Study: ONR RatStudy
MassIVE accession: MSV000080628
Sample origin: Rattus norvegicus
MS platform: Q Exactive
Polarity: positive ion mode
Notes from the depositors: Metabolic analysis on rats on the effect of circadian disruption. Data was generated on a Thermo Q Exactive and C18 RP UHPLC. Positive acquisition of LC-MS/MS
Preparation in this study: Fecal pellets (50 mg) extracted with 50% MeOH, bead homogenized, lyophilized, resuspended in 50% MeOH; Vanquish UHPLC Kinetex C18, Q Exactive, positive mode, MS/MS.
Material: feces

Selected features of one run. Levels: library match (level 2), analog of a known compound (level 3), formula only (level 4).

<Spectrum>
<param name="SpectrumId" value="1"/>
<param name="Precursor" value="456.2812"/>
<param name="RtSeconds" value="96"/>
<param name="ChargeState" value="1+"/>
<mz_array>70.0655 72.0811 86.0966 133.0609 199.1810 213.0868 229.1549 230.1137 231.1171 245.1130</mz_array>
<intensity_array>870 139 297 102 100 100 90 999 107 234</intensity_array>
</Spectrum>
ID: Composition C21H38N5O6+; not identified further.
Peak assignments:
245.1130 C10H17N2O5+
230.1137 C9H16N3O4+
229.1549 C11H21N2O3+
213.0868 C9H13N2O4+
199.1810 C11H23N2O+
133.0609 C4H9N2O3+
86.0966 C5H12N+
72.0811 C4H10N+
70.0655 C4H8N+

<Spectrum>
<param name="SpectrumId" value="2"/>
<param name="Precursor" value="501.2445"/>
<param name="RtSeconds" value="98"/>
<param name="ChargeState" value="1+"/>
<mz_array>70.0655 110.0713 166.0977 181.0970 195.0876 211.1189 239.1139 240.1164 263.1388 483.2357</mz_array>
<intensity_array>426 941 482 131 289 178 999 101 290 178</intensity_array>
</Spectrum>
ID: C24H33N6O6+; most likely C24H32N6O6 as [M+H]+. No structure assigned.
Peak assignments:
483.2357 C24H31N6O5+ (H2O lost)
263.1388 C14H19N2O3+
239.1139 C10H15N4O3+
181.0970 C9H13N2O2+
166.0977 C8H12N3O+
110.0713 C5H8N3+
70.0655 C4H8N+
Possible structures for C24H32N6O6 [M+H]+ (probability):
CC(O)C(NC(=O)C(N)Cc1cnc[nH]1)C(=O)N1CCCC1C(=O)NC(Cc1ccccc1)C(=O)O (in silico): 21%
something else: 79%

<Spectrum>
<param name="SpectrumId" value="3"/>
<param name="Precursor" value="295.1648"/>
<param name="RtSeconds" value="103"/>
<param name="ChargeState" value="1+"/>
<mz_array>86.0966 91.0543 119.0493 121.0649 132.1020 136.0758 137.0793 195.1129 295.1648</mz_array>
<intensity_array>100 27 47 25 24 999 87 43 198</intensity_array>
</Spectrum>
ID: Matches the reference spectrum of H-Tyr-Leu-OH. Formula C15H22N2O4, ion [M+H]+, structure c1cc(O)ccc1CC(N)C(=O)NC(CC(C)C)C(=O)O. Alternative with the same formula: H-Tyr-Ile-OH (CCC(C)C(NC(=O)C(N)Cc1ccc(O)cc1)C(=O)O).
Peak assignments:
295.1648 C15H23N2O4+ precursor
136.0758 C8H10NO+
132.1020 C6H14NO2+
121.0649 C8H9O+
119.0493 C8H7O+
91.0543 C7H7+
86.0966 C5H12N+

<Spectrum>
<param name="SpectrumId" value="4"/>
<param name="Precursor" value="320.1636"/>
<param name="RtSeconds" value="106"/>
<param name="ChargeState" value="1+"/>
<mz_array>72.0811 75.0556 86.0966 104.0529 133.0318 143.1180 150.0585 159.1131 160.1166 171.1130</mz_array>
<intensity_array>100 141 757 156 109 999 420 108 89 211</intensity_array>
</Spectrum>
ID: C13H26N3O4S+; most likely C13H25N3O4S as [M+H]+. No structure assigned.
Peak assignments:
171.1130 C8H15N2O2+
159.1131 C7H15N2O2+
150.0585 C5H12NO2S+
143.1180 C7H15N2O+
133.0318 C5H9O2S+
104.0529 C4H10NS+
86.0966 C5H12N+
75.0556 C2H7N2O+
72.0811 C4H10N+
Possible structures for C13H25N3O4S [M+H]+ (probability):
Gly-Ile-Met, CCC(C)C(NC(=O)CN)C(=O)NC(CCSC)C(=O)O: 18%
something else: 82%

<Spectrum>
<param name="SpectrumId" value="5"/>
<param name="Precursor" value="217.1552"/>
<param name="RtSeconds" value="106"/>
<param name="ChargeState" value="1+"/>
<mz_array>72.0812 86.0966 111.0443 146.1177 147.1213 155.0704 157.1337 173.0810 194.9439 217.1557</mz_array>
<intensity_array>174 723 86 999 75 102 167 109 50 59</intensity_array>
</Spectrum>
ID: C10H21N2O3+; most likely C10H20N2O3 as [M+H]+. No structure assigned.
Peak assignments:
217.1557 C10H21N2O3+ precursor
157.1337 C8H17N2O+ (C2H4O2 lost)
146.1177 C7H16NO2+ (C3H5NO lost)
111.0443 C6H7O2+
86.0966 C5H12N+
72.0812 C4H10N+

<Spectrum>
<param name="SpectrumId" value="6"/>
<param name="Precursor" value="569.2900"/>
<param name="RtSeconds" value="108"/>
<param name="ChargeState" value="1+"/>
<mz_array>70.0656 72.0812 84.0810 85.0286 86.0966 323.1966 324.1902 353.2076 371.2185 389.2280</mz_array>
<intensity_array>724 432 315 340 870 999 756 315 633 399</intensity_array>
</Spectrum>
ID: Composition C23H42N6NaO9+; not identified further. Another ion of the same compound would help confirm this.
Peak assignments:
86.0966 C5H12N+
85.0286 C4H5O2+
84.0810 C5H10N+
72.0812 C4H10N+
70.0656 C4H8N+

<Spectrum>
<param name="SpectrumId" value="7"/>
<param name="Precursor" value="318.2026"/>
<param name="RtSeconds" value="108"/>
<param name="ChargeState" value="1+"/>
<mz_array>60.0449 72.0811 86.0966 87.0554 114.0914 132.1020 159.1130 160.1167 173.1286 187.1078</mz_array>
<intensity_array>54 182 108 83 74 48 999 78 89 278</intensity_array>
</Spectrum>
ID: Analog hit: ValylIsoleucine | CCC(C)C(NC(=O)C(N)C(C)C)C(=O)O | [M+H]+ | delta +87.0320 | +C3H5NO2. That gives C14H27N3O5 ([M+H]+). Treat the relationship as a lead only.
Peak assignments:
173.1286 C8H17N2O2+
159.1130 C7H15N2O2+
132.1020 C6H14NO2+
86.0966 C5H12N+
72.0811 C4H10N+

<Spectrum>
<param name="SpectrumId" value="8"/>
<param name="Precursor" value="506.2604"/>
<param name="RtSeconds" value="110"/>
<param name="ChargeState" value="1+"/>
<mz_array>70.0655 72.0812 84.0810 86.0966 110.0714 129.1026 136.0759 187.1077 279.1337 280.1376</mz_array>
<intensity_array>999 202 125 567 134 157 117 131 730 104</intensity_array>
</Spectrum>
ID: C24H36N5O7+; most likely C24H35N5O7 as [M+H]+. No structure assigned.
Peak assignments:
279.1337 C14H19N2O4+
187.1077 C8H15N2O3+
136.0759 C8H10NO+
129.1026 C6H13N2O+
110.0714 C5H8N3+
86.0966 C5H12N+
84.0810 C5H10N+
72.0812 C4H10N+
70.0655 C4H8N+

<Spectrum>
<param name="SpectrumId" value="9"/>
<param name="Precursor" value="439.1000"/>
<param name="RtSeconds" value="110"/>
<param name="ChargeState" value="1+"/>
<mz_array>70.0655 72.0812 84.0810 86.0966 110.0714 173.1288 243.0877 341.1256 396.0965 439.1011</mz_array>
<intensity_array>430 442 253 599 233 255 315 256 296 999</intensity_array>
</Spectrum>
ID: C17H20N4O8P+; most likely C17H19N4O8P as [M+H]+. No structure assigned. Class: Pteridines and derivatives.
Peak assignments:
439.1011 C17H20N4O8P+ precursor
396.0965 C16H19N3O7P+ (HNCO lost)
341.1256 C17H17N4O4+ (H3PO4 lost)
110.0714 C5H8N3+
86.0966 C5H12N+
84.0810 C5H10N+
72.0812 C4H10N+
70.0655 C4H8N+
Possible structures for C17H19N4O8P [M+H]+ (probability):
Cc1cc2nc3c(O)nc(=O)nc-3n(CC(O)C(O)C3COP(=O)(O)O3)c2cc1C: 14%
Cc1cc2nc3c(=O)[nH]c(=O)nc-3n(CC(O)C3OP(=O)(O)OCC3O)c2cc1C (in silico): 3%
something else: 83%

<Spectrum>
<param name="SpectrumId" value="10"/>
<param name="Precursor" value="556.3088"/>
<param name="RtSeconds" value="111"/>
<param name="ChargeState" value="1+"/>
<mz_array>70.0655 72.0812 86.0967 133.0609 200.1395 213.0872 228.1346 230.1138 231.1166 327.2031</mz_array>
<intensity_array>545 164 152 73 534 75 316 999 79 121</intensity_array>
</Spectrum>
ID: C24H42N7O8+; most likely C24H41N7O8 as [M+H]+. No structure assigned.
Peak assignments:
228.1346 C10H18N3O3+
200.1395 C9H18N3O2+
133.0609 C4H9N2O3+
86.0967 C5H12N+
72.0812 C4H10N+
70.0655 C4H8N+
Possible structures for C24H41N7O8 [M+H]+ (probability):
CCC(C)C(NC(=O)C(N)CC(N)=O)C(=O)NC(C(=O)N1CCCC1C(=O)NC(CC(N)=O)C(=O)O)C(C)C (in silico): 12%
CC(C)CC(NC(=O)C(N)CC(N)=O)C(=O)NC(C(=O)N1CCCC1C(=O)NC(CC(N)=O)C(=O)O)C(C)C (in silico): 3%
something else: 85%

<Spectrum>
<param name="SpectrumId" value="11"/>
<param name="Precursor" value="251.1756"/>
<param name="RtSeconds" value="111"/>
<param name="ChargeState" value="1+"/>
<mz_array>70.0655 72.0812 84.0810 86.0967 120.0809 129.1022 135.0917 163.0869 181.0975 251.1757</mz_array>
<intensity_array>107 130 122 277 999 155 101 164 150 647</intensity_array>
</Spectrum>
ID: Composition C14H23N2O2+; not identified further.
Peak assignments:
251.1757 C14H23N2O2+ precursor
181.0975 C9H13N2O2+ (C5H10 lost)
163.0869 C9H11N2O+ (C5H12O lost)
135.0917 C8H11N2+
129.1022 C6H13N2O+
120.0809 C8H10N+
86.0967 C5H12N+
84.0810 C5H10N+
72.0812 C4H10N+
70.0655 C4H8N+

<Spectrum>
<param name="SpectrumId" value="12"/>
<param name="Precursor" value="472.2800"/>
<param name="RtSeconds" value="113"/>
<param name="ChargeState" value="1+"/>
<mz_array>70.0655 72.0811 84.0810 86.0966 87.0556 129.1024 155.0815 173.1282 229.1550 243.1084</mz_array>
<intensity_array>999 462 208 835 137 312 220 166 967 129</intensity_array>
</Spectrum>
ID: C21H38N5O7+; most likely C21H37N5O7 as [M+H]+. No structure assigned.
Peak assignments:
243.1084 C9H15N4O4+
229.1550 C11H21N2O3+
173.1282 C8H17N2O2+
155.0815 C7H11N2O2+
129.1024 C6H13N2O+
87.0556 C3H7N2O+
86.0966 C5H12N+
84.0810 C5H10N+
72.0811 C4H10N+
70.0655 C4H8N+

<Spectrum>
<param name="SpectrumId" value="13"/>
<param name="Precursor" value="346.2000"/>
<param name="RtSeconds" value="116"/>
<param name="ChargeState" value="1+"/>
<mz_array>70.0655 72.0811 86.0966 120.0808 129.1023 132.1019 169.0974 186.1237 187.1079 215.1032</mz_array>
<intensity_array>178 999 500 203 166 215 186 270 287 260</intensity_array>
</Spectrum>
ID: C15H28N3O6+; most likely C15H27N3O6 as [M+H]+. No structure assigned. Class: Polypeptides.
Peak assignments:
215.1032 C9H15N2O4+
187.1079 C8H15N2O3+
186.1237 C8H16N3O2+
169.0974 C8H13N2O2+
132.1019 C6H14NO2+
129.1023 C6H13N2O+
120.0808 C8H10N+
86.0966 C5H12N+
72.0811 C4H10N+
70.0655 C4H8N+
Possible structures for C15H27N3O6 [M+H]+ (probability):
Val-Asp-Ile, CCC(C)C(NC(=O)C(CC(=O)O)NC(=O)C(N)C(C)C)C(=O)O: 9%
Val-Asp-Leu, CC(C)CC(NC(=O)C(CC(=O)O)NC(=O)C(N)C(C)C)C(=O)O: 7%
something else: 84%

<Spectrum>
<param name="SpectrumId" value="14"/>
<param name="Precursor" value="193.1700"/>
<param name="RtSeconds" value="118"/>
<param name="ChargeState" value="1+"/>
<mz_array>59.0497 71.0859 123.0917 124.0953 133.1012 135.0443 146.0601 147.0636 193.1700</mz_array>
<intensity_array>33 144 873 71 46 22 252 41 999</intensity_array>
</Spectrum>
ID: Composition C12H21N2+; not identified further.
Peak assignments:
193.1700 C12H21N2+ precursor
133.1012 C10H13+ (C2H8N2 lost)
123.0917 C7H11N2+ (C5H10 lost)
71.0859 C5H11+

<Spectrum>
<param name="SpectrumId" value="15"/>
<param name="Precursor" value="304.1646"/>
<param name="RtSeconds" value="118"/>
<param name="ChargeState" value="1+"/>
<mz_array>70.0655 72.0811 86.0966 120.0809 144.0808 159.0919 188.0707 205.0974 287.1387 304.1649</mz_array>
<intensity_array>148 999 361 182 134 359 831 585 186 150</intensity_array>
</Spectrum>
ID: Level 2: Val-trp | C16H21N3O3 | [M+H]+ | CC(C)C(N)C(=O)NC(Cc1c[nH]c2ccccc12)C(=O)O.
Peak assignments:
304.1649 C16H22N3O3+ precursor
287.1387 C16H19N2O3+ (NH3 lost)
205.0974 C11H13N2O2+ (*NC(Cc1c[nH]c2ccccc12)C(=O)O)
188.0707 C11H10NO2+ (*C(Cc1c[nH]c2ccccc12)C(=O)O)
159.0919 C10H11N2+ tryptophan immonium
144.0808 C10H10N+
120.0809 C8H10N+
86.0966 C5H12N+
72.0811 C4H10N+ valine immonium
70.0655 C4H8N+

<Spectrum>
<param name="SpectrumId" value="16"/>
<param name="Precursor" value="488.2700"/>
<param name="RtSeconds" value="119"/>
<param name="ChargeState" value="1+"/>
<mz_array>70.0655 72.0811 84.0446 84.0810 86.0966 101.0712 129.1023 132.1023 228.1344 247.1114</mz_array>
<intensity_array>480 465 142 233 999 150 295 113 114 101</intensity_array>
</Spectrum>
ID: Composition C21H38N5O8+; not identified further.
Peak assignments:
247.1114 C18H15O+
228.1344 C10H18N3O3+
132.1023 C6H14NO2+
129.1023 C6H13N2O+
101.0712 C4H9N2O+
86.0966 C5H12N+
84.0810 C5H10N+
84.0446 C4H6NO+
72.0811 C4H10N+
70.0655 C4H8N+

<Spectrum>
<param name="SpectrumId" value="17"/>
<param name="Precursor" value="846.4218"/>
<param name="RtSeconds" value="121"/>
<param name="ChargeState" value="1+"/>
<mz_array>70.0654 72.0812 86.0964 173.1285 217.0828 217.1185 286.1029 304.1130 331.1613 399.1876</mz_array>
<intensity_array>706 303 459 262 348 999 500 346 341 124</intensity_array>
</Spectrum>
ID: Composition C35H60N9O15+; not identified further.
Peak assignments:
286.1029 C11H16N3O6+
173.1285 C8H17N2O2+
86.0964 C5H12N+
72.0812 C4H10N+
70.0654 C4H8N+

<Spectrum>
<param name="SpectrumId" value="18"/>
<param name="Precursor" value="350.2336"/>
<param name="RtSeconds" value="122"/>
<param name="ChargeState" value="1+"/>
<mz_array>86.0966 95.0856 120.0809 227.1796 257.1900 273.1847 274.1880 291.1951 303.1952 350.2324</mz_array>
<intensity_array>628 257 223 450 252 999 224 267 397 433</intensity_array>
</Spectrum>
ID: Composition C20H32NO4+; not identified further.
Peak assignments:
350.2324 C20H32NO4+ precursor
303.1952 C19H27O3+ (CH5NO lost)
291.1951 C18H27O3+ (C2H5NO lost)
273.1847 C18H25O2+ (C2H7NO2 lost)
257.1900 C18H25O+ (C2H7NO3 lost)
227.1796 C17H23+
120.0809 C8H10N+
95.0856 C7H11+
86.0966 C5H12N+

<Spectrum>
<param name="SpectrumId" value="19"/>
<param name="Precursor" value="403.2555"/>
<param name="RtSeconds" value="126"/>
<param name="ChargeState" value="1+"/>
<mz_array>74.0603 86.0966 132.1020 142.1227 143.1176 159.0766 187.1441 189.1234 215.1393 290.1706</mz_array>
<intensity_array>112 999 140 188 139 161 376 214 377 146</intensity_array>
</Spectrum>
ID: C18H35N4O6+; most likely C18H34N4O6 as [M+H]+. No structure assigned. Class: Polypeptides.
Peak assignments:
290.1706 C12H24N3O5+
215.1393 C10H19N2O3+
189.1234 C8H17N2O3+
187.1441 C9H19N2O2+
159.0766 C6H11N2O3+
143.1176 C7H15N2O+
142.1227 C8H16NO+
132.1020 C6H14NO2+
86.0966 C5H12N+
74.0603 C3H8NO+

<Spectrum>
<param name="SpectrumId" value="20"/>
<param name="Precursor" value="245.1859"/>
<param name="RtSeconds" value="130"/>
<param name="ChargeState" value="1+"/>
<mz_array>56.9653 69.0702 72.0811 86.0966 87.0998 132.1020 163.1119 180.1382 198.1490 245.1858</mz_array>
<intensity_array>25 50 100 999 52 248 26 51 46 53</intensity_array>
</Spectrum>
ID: C12H24N2O3, seen as [M+H]+. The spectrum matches H-Leu-Ile-OH, CCC(C)C(NC(=O)C(N)CC(C)C)C(=O)O (MSI level 2). Stereochemistry is not determined.
Peak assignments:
245.1858 C12H25N2O3+ precursor
132.1020 C6H14NO2+
86.0966 C5H12N+
72.0811 C4H10N+
69.0702 C5H9+
